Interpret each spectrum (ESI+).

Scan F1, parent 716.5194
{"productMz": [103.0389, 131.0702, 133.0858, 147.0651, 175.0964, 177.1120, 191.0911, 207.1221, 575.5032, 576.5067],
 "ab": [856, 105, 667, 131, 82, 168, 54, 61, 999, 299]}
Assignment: Fragments are those of a phosphatidylethanolamine. Mass fits PE 34:2, C39H74NO8P, as [M+H]+. Observed at 476 s.
Peak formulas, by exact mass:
- m/z 103.0389 C4H7O3+
- m/z 131.0702 C6H11O3+
- m/z 147.0651 C6H11O4+
- m/z 175.0964 C8H15O4+
- m/z 191.0911 C8H15O5+
- m/z 207.1221 C9H19O5+
- m/z 575.5032 C37H67O4+

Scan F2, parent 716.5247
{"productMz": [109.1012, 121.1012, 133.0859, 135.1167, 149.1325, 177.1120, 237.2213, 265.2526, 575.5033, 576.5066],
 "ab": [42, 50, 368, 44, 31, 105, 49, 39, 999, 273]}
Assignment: phosphatidylethanolamine; PE 34:2; C39H74NO8P; [M+H]+. Observed at 490 s.
Peak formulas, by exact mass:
- m/z 109.1012 C8H13+
- m/z 121.1012 C9H13+
- m/z 135.1167 C10H15+
- m/z 237.2213 C16H29O+
- m/z 575.5033 C37H67O4+

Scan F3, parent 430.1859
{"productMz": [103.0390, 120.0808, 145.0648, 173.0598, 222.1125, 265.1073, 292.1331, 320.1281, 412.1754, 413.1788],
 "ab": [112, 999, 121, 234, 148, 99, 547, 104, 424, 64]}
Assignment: Ion C23H28NO7+, likely [M+H]+ of C23H27NO7; structure open. Observed at 284 s.
Peak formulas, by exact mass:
- m/z 103.0390 C4H7O3+
- m/z 120.0808 C8H10N+
- m/z 145.0648 C10H9O+
- m/z 173.0598 C11H9O2+
- m/z 222.1125 C12H16NO3+
- m/z 265.1073 C14H17O5+
- m/z 292.1331 C19H18NO2+
- m/z 320.1281 C20H18NO3+
- m/z 412.1754 C23H26NO6+ (loss of H2O)

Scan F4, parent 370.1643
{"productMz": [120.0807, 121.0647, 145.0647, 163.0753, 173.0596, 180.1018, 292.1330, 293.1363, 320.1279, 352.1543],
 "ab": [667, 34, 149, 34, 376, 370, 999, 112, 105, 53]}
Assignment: Ion C21H24NO5+, likely [M+H]+ of C21H23NO5; structure open. Observed at 332 s.
Peak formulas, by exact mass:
- m/z 120.0807 C8H10N+
- m/z 145.0647 C10H9O+
- m/z 173.0596 C11H9O2+
- m/z 180.1018 C10H14NO2+
- m/z 292.1330 C19H18NO2+ (loss of C2H6O3)
- m/z 320.1279 C20H18NO3+ (loss of CH6O2)
- m/z 352.1543 C21H22NO4+ (loss of H2O)
Structure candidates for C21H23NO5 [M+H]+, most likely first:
- COC(=O)C(Cc1ccccc1)NC(=O)C(CC(=O)O)Cc1ccccc1 (in silico) 15%
- COC(=O)C(Cc1ccccc1)NC(=O)CC(Cc1ccccc1)C(=O)O (in silico) 3%
- not listed 82%

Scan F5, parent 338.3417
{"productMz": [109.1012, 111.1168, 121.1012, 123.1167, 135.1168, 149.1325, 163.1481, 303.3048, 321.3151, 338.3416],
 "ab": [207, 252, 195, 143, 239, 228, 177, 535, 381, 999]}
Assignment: [M+H]+ of C22H43NO. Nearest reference: FA 22:1 amide; the fit is partial. Observed at 537 s.
Peak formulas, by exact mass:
- m/z 109.1012 C8H13+
- m/z 111.1168 C8H15+
- m/z 121.1012 C9H13+
- m/z 123.1167 C9H15+
- m/z 135.1168 C10H15+
- m/z 149.1325 C11H17+
- m/z 163.1481 C12H19+
- m/z 303.3048 C22H39+ (loss of H2O + NH3)
- m/z 321.3151 C22H41O+ (loss of NH3)
- m/z 338.3416 C22H44NO+ precursor

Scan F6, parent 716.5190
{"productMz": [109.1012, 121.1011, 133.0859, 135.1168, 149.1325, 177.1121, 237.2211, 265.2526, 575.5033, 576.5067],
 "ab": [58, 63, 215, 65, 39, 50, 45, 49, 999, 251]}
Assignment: The ion is C39H75NO8P+. Likely class: Glycerophospholipids. Observed at 489 s.
Peak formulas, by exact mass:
- m/z 109.1012 C8H13+
- m/z 121.1011 C9H13+
- m/z 135.1168 C10H15+
- m/z 237.2211 C16H29O+
- m/z 265.2526 C18H33O+
- m/z 575.5033 C37H67O4+

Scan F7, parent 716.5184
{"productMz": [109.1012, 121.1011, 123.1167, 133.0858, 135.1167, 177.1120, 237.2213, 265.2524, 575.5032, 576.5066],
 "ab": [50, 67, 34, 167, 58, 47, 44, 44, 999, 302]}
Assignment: The ion is C39H75NO8P+. Observed at 492 s.
Peak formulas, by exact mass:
- m/z 109.1012 C8H13+
- m/z 121.1011 C9H13+
- m/z 135.1167 C10H15+
- m/z 237.2213 C16H29O+
- m/z 265.2524 C18H33O+
- m/z 575.5032 C37H67O4+

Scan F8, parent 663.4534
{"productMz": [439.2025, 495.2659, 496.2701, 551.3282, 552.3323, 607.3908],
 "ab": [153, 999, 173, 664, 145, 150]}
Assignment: Neutral formula C42H63O4P ([M+H]+); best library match Tris(2,4-di-tert-butylphenyl)phosphate, SMILES CC(C)(C)c1ccc(OP(=O)(Oc2ccc(C(C)(C)C)cc2C(C)(C)C)Oc2ccc(C(C)(C)C)cc2C(C)(C)C)c(C(C)(C)C)c1. Belongs to Organic phosphoric acids and derivatives. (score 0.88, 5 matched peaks). Observed at 523 s.
Peak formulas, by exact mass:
- m/z 439.2025 C26H32O4P+
- m/z 495.2659 C30H40O4P+
- m/z 551.3282 C34H48O4P+
- m/z 607.3908 C38H56O4P+ (loss of C4H8)

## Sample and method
Source: Rhodococcus sp. OK302
Acquired on: Q Exactive
Material: culture supernatant
Method: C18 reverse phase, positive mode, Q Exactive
Extract: methanol-water (1:1)
Medium: R2A
Strain: Rhodococcus sp. OK302
Title: Populus trees 153 microbial isolates
